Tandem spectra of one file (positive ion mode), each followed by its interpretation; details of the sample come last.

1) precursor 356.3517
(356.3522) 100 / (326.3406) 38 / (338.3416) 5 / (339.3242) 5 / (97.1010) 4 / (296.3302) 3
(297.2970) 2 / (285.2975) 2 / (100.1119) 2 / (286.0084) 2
Fragments: 339.3242 C22H43O2+, 338.3416 C22H44NO+, 326.3406 C21H44NO+. C22H46NO2+; most likely C22H45NO2 as [M+H]+. No structure assigned. RT = 44.6 min

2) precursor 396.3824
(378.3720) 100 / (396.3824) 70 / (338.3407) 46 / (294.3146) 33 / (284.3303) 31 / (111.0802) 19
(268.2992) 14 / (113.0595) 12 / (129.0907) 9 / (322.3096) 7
Peaks explained: 378.3720 C25H48NO+, 338.3407 C22H44NO+, 294.3146 C20H40N+. Best formula C25H49NO2 as [M+H]+; not identified further. RT = 45.0 min

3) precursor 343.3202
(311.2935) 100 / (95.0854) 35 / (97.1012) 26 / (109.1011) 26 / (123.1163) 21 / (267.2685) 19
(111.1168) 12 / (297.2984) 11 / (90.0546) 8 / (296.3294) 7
Peaks explained: 311.2935 C20H39O2+, 97.1012 C7H13+, 95.0854 C7H11+. C21H43O3+; most likely C21H42O3 as [M+H]+. No structure assigned. RT = 46.5 min

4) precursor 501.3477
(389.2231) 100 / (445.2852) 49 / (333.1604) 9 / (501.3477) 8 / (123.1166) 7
C31H50O3P+; most likely C31H49O3P as [M+H]+. No structure assigned. Likely class: Benzene and substituted derivatives. RT = 47.2 min

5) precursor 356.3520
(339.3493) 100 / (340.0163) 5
Composition C22H46NO2+; not identified further. RT = 47.4 min

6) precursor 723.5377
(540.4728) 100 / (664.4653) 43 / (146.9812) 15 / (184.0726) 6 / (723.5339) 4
Main product ions: 664.4653 C36H68NNaO6P+, 146.9812 C2H5NaO4P+. Lipid SM 34:2;O2 (C39H77N2O6P, [M+Na]+); chains and positions are not fixed. RT = 48.6 min

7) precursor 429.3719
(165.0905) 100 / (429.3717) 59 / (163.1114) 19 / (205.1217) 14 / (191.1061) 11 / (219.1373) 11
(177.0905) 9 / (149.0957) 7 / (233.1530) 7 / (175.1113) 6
Main product ions: 219.1373 C14H19O2+, 205.1217 C13H17O2+, 191.1061 C12H15O2+, 177.0905 C11H13O2+, 165.0905 C10H13O2+, 163.1114 C11H15O+. Composition C29H49O2+; not identified further. Likely class: Prenol lipids. RT = 48.7 min

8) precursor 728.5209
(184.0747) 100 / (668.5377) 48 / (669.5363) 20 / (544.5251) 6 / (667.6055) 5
Fragments: 544.5251 C33H70NO4+, 184.0747 C12H10NO+. PC 32:3, C40H74NO8P, [M+H]+; phosphatidylcholine by its class-specific fragments. RT = 49.9 min

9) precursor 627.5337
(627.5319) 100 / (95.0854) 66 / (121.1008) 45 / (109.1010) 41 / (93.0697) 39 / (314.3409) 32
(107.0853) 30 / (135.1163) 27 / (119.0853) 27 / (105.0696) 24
Fragments: 121.1008 C9H13+, 109.1010 C8H13+, 95.0854 C7H11+. C41H71O4+; most likely C41H72O5 as [M+H-H2O]+. No structure assigned. Likely class: Glycerolipids. RT = 51.1 min

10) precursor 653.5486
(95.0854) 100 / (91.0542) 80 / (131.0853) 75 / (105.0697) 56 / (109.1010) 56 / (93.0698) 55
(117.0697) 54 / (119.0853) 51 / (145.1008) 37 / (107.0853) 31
Peaks explained: 131.0853 C10H11+, 95.0854 C7H11+, 91.0542 C7H7+. Composition C43H73O4+; not identified further. Likely class: Glycerolipids. RT = 52.3 min

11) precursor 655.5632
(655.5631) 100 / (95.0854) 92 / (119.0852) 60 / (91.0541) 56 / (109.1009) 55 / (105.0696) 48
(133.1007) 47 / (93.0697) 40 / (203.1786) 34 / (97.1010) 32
Peaks explained: 133.1007 C10H13+, 119.0852 C9H11+, 109.1009 C8H13+, 105.0696 C8H9+, 95.0854 C7H11+, 91.0541 C7H7+. C43H75O4+; most likely C43H76O5 as [M+H-H2O]+. No structure assigned. Likely class: Glycerolipids. RT = 54.2 min

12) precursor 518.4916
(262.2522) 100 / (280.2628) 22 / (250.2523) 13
Peaks explained: 280.2628 C18H34NO+, 262.2522 C18H32N+, 250.2523 C17H32N+. Composition C34H64NO2+; not identified further. RT = 54.6 min

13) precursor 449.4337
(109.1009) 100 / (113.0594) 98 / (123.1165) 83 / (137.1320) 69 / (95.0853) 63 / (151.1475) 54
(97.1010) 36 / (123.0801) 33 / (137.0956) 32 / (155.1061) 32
Assigned ions: 113.0594 C6H9O2+, 109.1009 C8H13+. Level 4: C30H57O2+. RT = 55.0 min

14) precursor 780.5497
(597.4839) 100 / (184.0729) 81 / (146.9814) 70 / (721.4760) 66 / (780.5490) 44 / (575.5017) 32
Peaks explained: 721.4760 C39H71NaO8P+, 146.9814 C2H5NaO4P+. C42H80NNaO8P+; most likely C42H80NO8P as [M+Na]+. No structure assigned. RT = 55.1 min

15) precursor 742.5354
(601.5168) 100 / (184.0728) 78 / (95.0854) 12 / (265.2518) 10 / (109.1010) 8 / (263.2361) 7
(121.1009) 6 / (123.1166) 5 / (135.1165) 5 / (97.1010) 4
Fragment formulas: 601.5168 C39H69O4+, 265.2518 C18H33O+, 184.0728 C5H15NO4P+, 95.0854 C7H11+. Composition C41H77NO8P+; not identified further. Likely class: Glycerophospholipids. RT = 55.6 min

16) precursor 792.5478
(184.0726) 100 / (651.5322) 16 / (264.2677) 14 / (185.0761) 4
Peaks explained: 264.2677 C18H34N+, 184.0726 C5H15NO4P+. The ion is best explained as C45H79NO8P+. RT = 55.9 min

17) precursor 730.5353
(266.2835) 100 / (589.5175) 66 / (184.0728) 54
Fragment formulas: 589.5175 C38H69O4+, 266.2835 C18H36N+, 184.0728 C5H15NO4P+. Composition C40H77NO8P+; not identified further. Likely class: Glycerophospholipids. RT = 56.3 min

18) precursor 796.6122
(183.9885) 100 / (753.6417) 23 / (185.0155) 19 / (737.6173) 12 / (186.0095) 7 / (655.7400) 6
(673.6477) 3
Not annotated. RT = 57.0 min

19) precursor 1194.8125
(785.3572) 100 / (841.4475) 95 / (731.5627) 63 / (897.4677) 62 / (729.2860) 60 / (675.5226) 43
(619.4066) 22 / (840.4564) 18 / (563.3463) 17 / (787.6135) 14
Unknown. RT = 57.1 min

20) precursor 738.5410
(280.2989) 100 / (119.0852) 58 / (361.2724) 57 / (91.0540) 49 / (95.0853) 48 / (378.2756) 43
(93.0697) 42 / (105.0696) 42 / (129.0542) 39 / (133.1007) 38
Assigned ions: 378.2756 C19H41NO4P+, 361.2724 C23H37O3+, 280.2989 C19H38N+, 119.0852 C9H11+, 95.0853 C7H11+, 91.0540 C7H7+. Composition C42H77NO7P+; not identified further. Likely class: Glycerophospholipids. RT = 57.8 min

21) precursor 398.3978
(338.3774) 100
C25H52NO2+; most likely C25H51NO2 as [M+H]+. No structure assigned. RT = 58.3 min

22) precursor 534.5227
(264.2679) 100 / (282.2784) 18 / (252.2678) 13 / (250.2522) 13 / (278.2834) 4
Fragments: 282.2784 C18H36NO+, 264.2679 C18H34N+, 252.2678 C17H34N+, 250.2522 C17H32N+. Fragments are those of a ceramide. Mass fits Cer 18:1;O2/17:0, C35H69NO3, as [M+H-H2O]+. RT = 58.4 min

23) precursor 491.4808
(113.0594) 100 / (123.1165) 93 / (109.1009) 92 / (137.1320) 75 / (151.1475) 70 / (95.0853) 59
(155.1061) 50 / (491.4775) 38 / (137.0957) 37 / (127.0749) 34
Fragments: 123.1165 C9H15+, 113.0594 C6H9O2+. Best ion formula, uncertain: C33H63O2+. RT = 58.7 min

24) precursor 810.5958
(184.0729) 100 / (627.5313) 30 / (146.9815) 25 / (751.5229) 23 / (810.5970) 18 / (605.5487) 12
Fragment formulas: 751.5229 C41H77NaO8P+, 146.9815 C2H5NaO4P+. Composition C44H86NNaO8P+; not identified further. Likely class: Glycerophospholipids. RT = 60.1 min

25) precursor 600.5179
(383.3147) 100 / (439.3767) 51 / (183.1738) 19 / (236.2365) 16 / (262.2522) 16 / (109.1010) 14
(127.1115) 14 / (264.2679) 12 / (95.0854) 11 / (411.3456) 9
Fragment formulas: 439.3767 C27H51O4+, 383.3147 C23H43O4+, 183.1738 C12H23O+. triacylglycerol; TG 32:0; C35H66O6; [M+NH4]+. RT = 60.8 min

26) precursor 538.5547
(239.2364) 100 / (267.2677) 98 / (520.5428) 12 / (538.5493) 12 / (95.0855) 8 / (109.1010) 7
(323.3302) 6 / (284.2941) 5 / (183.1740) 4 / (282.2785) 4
Peaks explained: 520.5428 C35H70NO+, 267.2677 C18H35O+, 239.2364 C16H31O+, 95.0855 C7H11+. C35H72NO2+; most likely C35H71NO2 as [M+H]+. No structure assigned. RT = 61.0 min

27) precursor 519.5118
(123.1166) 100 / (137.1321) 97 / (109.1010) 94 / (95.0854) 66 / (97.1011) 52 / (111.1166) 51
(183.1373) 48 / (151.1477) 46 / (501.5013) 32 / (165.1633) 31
Fragment formulas: 137.1321 C10H17+, 123.1166 C9H15+, 109.1010 C8H13+, 95.0854 C7H11+. C35H67O2+; most likely C35H66O2 as [M+H]+. No structure assigned. RT = 61.1 min.
Chance of each structure for C35H66O2 [M+H]+: CCCCCCCCCCCCCCCCCCCCCCCCCCCCCCC1=CC(C)OC1=O (in silico): 0.12; none of these: 0.88

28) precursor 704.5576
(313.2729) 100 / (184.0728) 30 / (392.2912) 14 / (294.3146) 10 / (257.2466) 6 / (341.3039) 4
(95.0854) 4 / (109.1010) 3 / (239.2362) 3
Fragments: 392.2912 C20H43NO4P+, 313.2729 C19H37O3+, 184.0728 C5H15NO4P+. Lipid PE O-34:1 (C39H78NO7P, [M+H]+); chains and positions are not fixed. RT = 61.4 min

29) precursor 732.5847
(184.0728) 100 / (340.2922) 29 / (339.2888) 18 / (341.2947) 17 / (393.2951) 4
Fragment formulas: 339.2888 C21H39O3+, 184.0728 C5H15NO4P+. [M+H]+ of PC O-33:1, C41H82NO7P (rule-based lipid annotation). RT = 61.7 min

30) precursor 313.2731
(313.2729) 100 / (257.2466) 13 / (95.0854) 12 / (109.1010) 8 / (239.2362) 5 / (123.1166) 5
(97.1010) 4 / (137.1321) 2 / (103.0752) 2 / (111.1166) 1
Fragment formulas: 257.2466 C16H33O2+, 239.2362 C16H31O+, 109.1010 C8H13+, 95.0854 C7H11+. Composition C19H37O3+; not identified further. RT = 61.7 min

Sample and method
Organism or sample type: Homo sapiens
Acquired on: LTQ Orbitrap Velos
Treatment: mock infection (control)
Time: 36 h
Material: primary lung fibroblasts
Method: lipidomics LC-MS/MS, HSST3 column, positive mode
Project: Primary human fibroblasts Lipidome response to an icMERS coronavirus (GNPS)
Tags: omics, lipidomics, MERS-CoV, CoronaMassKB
